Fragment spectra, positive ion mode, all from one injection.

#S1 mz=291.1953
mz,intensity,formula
81.0701,24,C6H9+
93.0700,22,C7H9+
107.0854,25,C8H11+
109.0648,43,C7H9O+
131.0855,20,C10H11+
135.0805,88,C9H11O+
145.1010,21,C11H13+
149.0964,28,C10H13O+
273.1847,41,C18H25O2+
291.1950,100,precursor
Result: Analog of Normethandrone (CC1(O)CCC2C3CCC4=CC(=O)CCC4C3CCC21C); mass difference +1.9793, +O -CH2. (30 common, 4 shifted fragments) Ion C18H27O3+, neutral C18H26O3. Treat the relationship as a lead only. Observed at 4.6 min.

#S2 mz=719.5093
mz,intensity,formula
67.0546,68,C5H7+
71.0859,62,C5H11+
81.0701,93,C6H9+
93.0700,58,C7H9+
95.0856,60,C7H11+
99.0805,54,C6H11O+
107.0855,44,C8H11+
109.1013,65,C8H13+
277.2160,59,C18H29O2+
351.2530,100,C21H35O4+
Result: The ion is C42H71O9+. This ion alone may not settle the call. Observed at 6.0 min.

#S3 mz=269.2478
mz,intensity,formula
67.0547,56,C5H7+
69.0703,73,C5H9+
81.0700,100,C6H9+
83.0857,87,C6H11+
95.0856,72,C7H11+
121.1012,65,C9H13+
135.1174,61,C10H15+
149.1324,71,
157.1012,66,
219.2112,83,C16H27+
Result: The ion is C17H33O2+. Class: Fatty Acyls. Observed at 7.3 min.
Chance of each structure for C17H34O3 [M+H-H2O]+: methyl 7-hydroxyhexadecanoate, CCCCCCCCCC(O)CCCCCC(=O)OC 0.07; methyl 10-hydroxyhexadecanoate, CCCCCCC(O)CCCCCCCCC(=O)OC 0.07; methyl 8-hydroxyhexadecanoate, CCCCCCCCC(O)CCCCCCC(=O)OC 0.06; methyl 6-hydroxyhexadecanoate, CCCCCCCCCCC(O)CCCCC(=O)OC 0.05; methyl 9-hydroxyhexadecanoate, CCCCCCCC(O)CCCCCCCC(=O)OC 0.03; other 0.72

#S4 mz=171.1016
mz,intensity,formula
55.0548,100,C4H7+
69.0702,15,C5H9+
79.0544,18,C6H7+
81.0701,16,C6H9+
83.0857,61,C6H11+
97.1013,86,C7H13+
107.0856,20,C8H11+
116.9720,17,
125.0961,22,C8H13O+
148.9771,27,
Result: The ion is C9H15O3+. Class: Lactones. Observed at 6.5 min.

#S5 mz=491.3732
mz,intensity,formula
67.0546,72,C5H7+
81.0700,82,C6H9+
93.0699,57,C7H9+
95.0856,65,C7H11+
97.1012,73,C7H13+
107.0857,57,C8H11+
125.0961,100,C8H13O+
189.1125,73,C9H17O4+
399.3258,59,C27H43O2+
491.3729,67,precursor
Result: The ion is C30H51O5+. Observed at 6.0 min.

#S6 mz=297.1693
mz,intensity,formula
67.0546,18,C5H7+
79.0546,9,C6H7+
81.0700,21,C6H9+
93.0698,17,C7H9+
107.0491,9,C7H7O+
107.0855,16,C8H11+
205.1228,16,C13H17O2+
223.1330,42,C13H19O3+
233.8995,8,
297.1686,100,precursor
Result: The ion is C16H25O5+. Observed at 5.3 min.

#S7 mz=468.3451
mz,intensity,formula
57.0704,2,
62.0605,4,C2H8NO+
89.0598,100,
133.0859,56,
177.1121,19,
195.1227,2,
239.1488,2,
283.1749,44,
295.3189,4,
336.2186,1,
Result: The ion is C23H51NO6P+. Class: Glycerophospholipids. Observed at 7.0 min.

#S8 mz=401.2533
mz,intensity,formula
57.0340,20,C3H5O+
67.0546,68,C5H7+
81.0698,13,C6H9+
93.0698,14,C7H9+
95.0855,19,C7H11+
109.1012,100,C8H13+
119.0856,15,C9H11+
173.1172,25,C9H17O3+
229.1434,13,C12H21O4+
257.1379,21,C13H21O5+
Result: Likely formula C21H36O7 ([M+H]+, ion C21H37O7+). Observed at 5.5 min.

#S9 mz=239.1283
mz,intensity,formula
57.0340,22,C3H5O+
85.0287,35,C4H5O2+
119.0855,12,C9H11+
121.0652,58,C8H9O+
123.0808,57,C8H11O+
129.0547,100,C6H9O3+
137.0963,11,C9H13O+
165.0912,34,C10H13O2+
181.0864,9,C10H13O3+
239.1273,12,precursor
Result: The ion is C13H19O4+. Observed at 3.0 min.

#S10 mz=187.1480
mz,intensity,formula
67.0546,73,C5H7+
81.0700,30,C6H9+
83.0856,19,C6H11+
88.0215,25,
91.0543,22,C7H7+
109.1013,75,C8H13+
122.9643,31,
131.0855,60,C10H11+
145.1014,66,C11H13+
187.1483,100,precursor
Result: The ion is C14H19+. Observed at 5.9 min.

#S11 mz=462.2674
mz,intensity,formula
126.0219,100,C2H8NO3S+
159.1169,20,C12H15+
199.1481,21,C15H19+
208.0638,25,C7H14NO4S+
209.1326,43,C16H17+
213.1638,18,C16H21+
227.1433,34,C16H19O+
319.2419,49,C24H31+
337.2524,80,C24H33O+
462.2671,72,precursor
Result: Best ion formula, uncertain: C26H40NO4S+. Observed at 4.3 min.

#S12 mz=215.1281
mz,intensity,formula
57.0340,10,C3H5O+
67.0546,8,C5H7+
81.0701,3,
95.0856,100,C7H11+
96.0889,3,
97.0648,6,C6H9O+
123.0805,7,C8H11O+
141.0910,7,C8H13O2+
159.1018,10,C8H15O3+
215.1278,15,precursor
Result: Likely formula C11H18O4 ([M+H]+, ion C11H19O4+). Observed at 6.3 min.

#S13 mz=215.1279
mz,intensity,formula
57.0340,10,C3H5O+
67.0546,8,C5H7+
69.0702,4,
95.0856,100,C7H11+
97.0649,5,C6H9O+
123.0803,7,C8H11O+
141.0910,6,C8H13O2+
151.9404,5,
159.1019,11,C8H15O3+
215.1281,14,precursor
Result: Likely formula C11H18O4 ([M+H]+, ion C11H19O4+). Observed at 5.6 min.

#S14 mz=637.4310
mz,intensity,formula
67.0546,92,C5H7+
79.0545,48,C6H7+
81.0701,100,C6H9+
93.0700,84,C7H9+
95.0855,62,C7H11+
107.0855,58,C8H11+
109.1013,44,C8H13+
133.1011,40,C10H13+
149.1325,47,C11H17+
269.1745,93,C15H25O4+
Result: Best ion formula, uncertain: C36H61O9+. This ion alone may not settle the call. Observed at 6.0 min.

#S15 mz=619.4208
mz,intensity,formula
67.0546,73,C5H7+
69.0702,43,C5H9+
79.0544,45,C6H7+
81.0700,100,C6H9+
93.0700,61,C7H9+
95.0855,56,C7H11+
107.0854,49,C8H11+
109.1013,57,C8H13+
119.0857,46,C9H11+
351.2516,47,
Result: The ion is C36H59O8+. Observed at 6.0 min.

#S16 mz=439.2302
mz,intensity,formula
96.0181,17,
156.0395,18,
169.0471,21,C6H10NaO4+
188.0298,14,
269.1359,100,C12H22NaO5+
295.1512,40,C14H24NaO5+
297.1298,23,
337.1636,12,C18H25O6+
393.1886,45,C19H30NaO7+
439.2280,61,precursor
Result: Likely formula C21H36O8 ([M+Na]+, ion C21H36NaO8+). Observed at 4.5 min.

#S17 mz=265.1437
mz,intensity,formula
57.0341,21,C3H5O+
79.0545,23,C6H7+
91.0543,30,C7H7+
95.0492,37,C6H7O+
107.0493,52,C7H7O+
131.0856,60,C10H11+
145.1012,30,C11H13+
149.0963,94,C10H13O+
181.0864,100,C10H13O3+
265.1443,30,precursor
Result: The ion is C15H21O4+. Observed at 3.6 min.

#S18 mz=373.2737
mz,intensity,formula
71.0131,12,
79.0544,13,C6H7+
81.0701,19,C6H9+
91.0543,25,C7H7+
93.0701,13,C7H9+
105.0700,13,C8H9+
117.0699,22,C9H9+
119.0858,11,C9H11+
129.0700,10,C10H9+
355.2642,100,C24H35O2+
Result: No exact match. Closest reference: Prostaglandin A1, CCCCCC(O)C=CC1C=CC(=O)C1CCCCCCC(=O)O ([M+H-H2O]+ 319.2268), shifted by +54.0470 (+C4H6). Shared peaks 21, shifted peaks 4. Ion formula C24H37O3+. The formula is firmer than the structure. Observed at 5.0 min.

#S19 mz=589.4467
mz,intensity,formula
67.0546,65,C5H7+
69.0703,45,C5H9+
81.0702,66,C6H9+
83.0859,43,C6H11+
93.0699,64,C7H9+
95.0857,58,C7H11+
97.1012,51,C7H13+
109.1012,43,C8H13+
125.0963,62,C8H13O+
277.2159,100,C18H29O2+
Result: The ion is C36H61O6+. Observed at 6.5 min.

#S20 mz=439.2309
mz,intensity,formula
96.0183,97,
97.0261,44,C3H6NaO2+
156.0398,25,
169.0472,65,C6H10NaO4+
188.0295,37,
205.0839,47,C10H14NaO3+
295.1513,59,C14H24NaO5+
393.1881,81,C19H30NaO7+
421.2210,21,C21H34NaO7+
439.2314,100,precursor
Result: Likely formula C21H36O8 ([M+Na]+, ion C21H36NaO8+). Observed at 4.0 min.

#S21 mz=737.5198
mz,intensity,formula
67.0546,73,C5H7+
81.0701,100,C6H9+
93.0699,78,C7H9+
95.0856,77,C7H11+
99.0805,51,C6H11O+
107.0856,55,C8H11+
109.1013,56,C8H13+
269.1745,72,C15H25O4+
277.2159,57,C18H29O2+
351.2526,82,C21H35O4+
Result: The ion is C42H73O10+. Observed at 6.0 min.

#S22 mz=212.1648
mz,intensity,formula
69.0702,25,C5H9+
81.0700,29,C6H9+
83.0858,39,C6H11+
93.0698,23,C7H9+
95.0857,11,C7H11+
107.0857,24,C8H11+
149.1326,43,C11H17+
166.1590,100,C11H20N+
167.1429,12,C11H19O+
212.1653,88,precursor
Result: The ion is C12H22NO2+. Observed at 3.9 min.

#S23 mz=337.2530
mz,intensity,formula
85.0651,7,C5H9O+
131.0853,4,
199.1475,4,
209.1323,100,C16H17+
210.1371,6,
223.1483,5,C17H19+
227.1435,45,C16H19O+
237.1652,4,
319.2425,40,C24H31+
337.2526,73,precursor
Result: Best ion formula, uncertain: C24H33O+. Observed at 4.3 min.

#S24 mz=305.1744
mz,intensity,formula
79.0546,62,C6H7+
91.0544,80,C7H7+
105.0699,67,C8H9+
121.0648,100,C8H9O+
129.0699,95,C10H9+
131.0854,71,C10H11+
143.0857,61,C11H11+
171.1165,77,C13H15+
189.1274,63,
305.1743,53,precursor
Result: Level 3: related to the [M+H]+ ion of 4-Androsten-11beta-ol-3,17-dione, CC12CC(O)C3C(CC=C4CC(=O)CCC43C)C1CCC2=O, with +O -CH2 (+1.9793 Da). (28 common, 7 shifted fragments) Likely C18H24O4, observed as [M+H]+. The formula is firmer than the structure. Observed at 4.4 min.

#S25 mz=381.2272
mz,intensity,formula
57.0340,39,C3H5O+
67.0546,38,C5H7+
81.0701,100,C6H9+
83.0493,38,C5H7O+
93.0699,40,C7H9+
107.0493,44,C7H7O+
109.0649,90,C7H9O+
111.0441,47,C6H7O2+
289.1792,49,C18H25O3+
381.2274,41,precursor
Result: The ion is C21H33O6+. Observed at 4.5 min.

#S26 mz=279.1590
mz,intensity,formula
67.0546,14,C5H7+
81.0702,30,C6H9+
93.0701,12,C7H9+
95.0858,8,C7H11+
107.0491,11,C7H7O+
135.1172,8,C10H15+
159.1170,11,C12H15+
192.9121,8,
210.9216,10,
279.1586,100,precursor
Result: The ion is C16H23O4+. Observed at 4.5 min.

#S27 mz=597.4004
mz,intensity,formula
67.0546,50,C5H7+
81.0701,25,C6H9+
93.0699,17,C7H9+
95.0856,20,C7H11+
97.1013,18,C7H13+
109.1013,94,C8H13+
125.0961,23,C8H13O+
173.1174,39,C9H17O3+
229.1436,100,C12H21O4+
351.2530,22,C21H35O4+
Result: The ion is C33H57O9+. Observed at 6.0 min.

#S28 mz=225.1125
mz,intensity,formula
57.0341,6,C3H5O+
81.0703,10,C6H9+
85.0287,20,C4H5O2+
105.0698,16,C8H9+
109.0648,100,C7H9O+
120.0564,6,
123.0808,22,C8H11O+
133.0649,8,C9H9O+
151.0758,21,C9H11O2+
225.1115,31,precursor
Result: The ion is C12H17O4+. Observed at 2.6 min.

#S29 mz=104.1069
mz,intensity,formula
53.0391,1,C4H5+
58.0656,4,C3H8N+
60.0812,21,C3H10N+
60.9869,1,
62.9295,10,
63.9279,1,
78.9973,1,
79.0545,3,
97.0077,5,
104.1070,100,precursor
Result: The ion is C5H14NO+. Class: Organonitrogen compounds. May be an in-source fragment. Observed at 6.2 min.

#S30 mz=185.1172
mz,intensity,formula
55.0548,65,C4H7+
67.0546,16,C5H7+
79.0544,20,C6H7+
83.0857,45,C6H11+
97.1012,100,C7H13+
107.0856,36,C8H11+
120.9649,56,
125.0961,46,C8H13O+
143.0856,17,
143.9811,17,
Result: The ion is C10H17O3+. Observed at 6.5 min.

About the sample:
Organism: Mus musculus
Instrument: Q Exactive
Study design: Mice received a single intraperitoneal dose of ampicillin, vancomycin or PBS control, and were sampled 1 and 6 days later across many body sites. The study asks how antibiotics change the metabolome of each organ. This subset covers female reproductive, kidney, bladder and adrenal tissues from plates 17-21.
Run details: method: C18 reverse phase, positive ESI, Q Exactive; material: ovary; extract: methanol-water (1:1); sex: female
Project: ABX 3D Mouse Plates 17-21
Tags: Antibiotics, mouse models
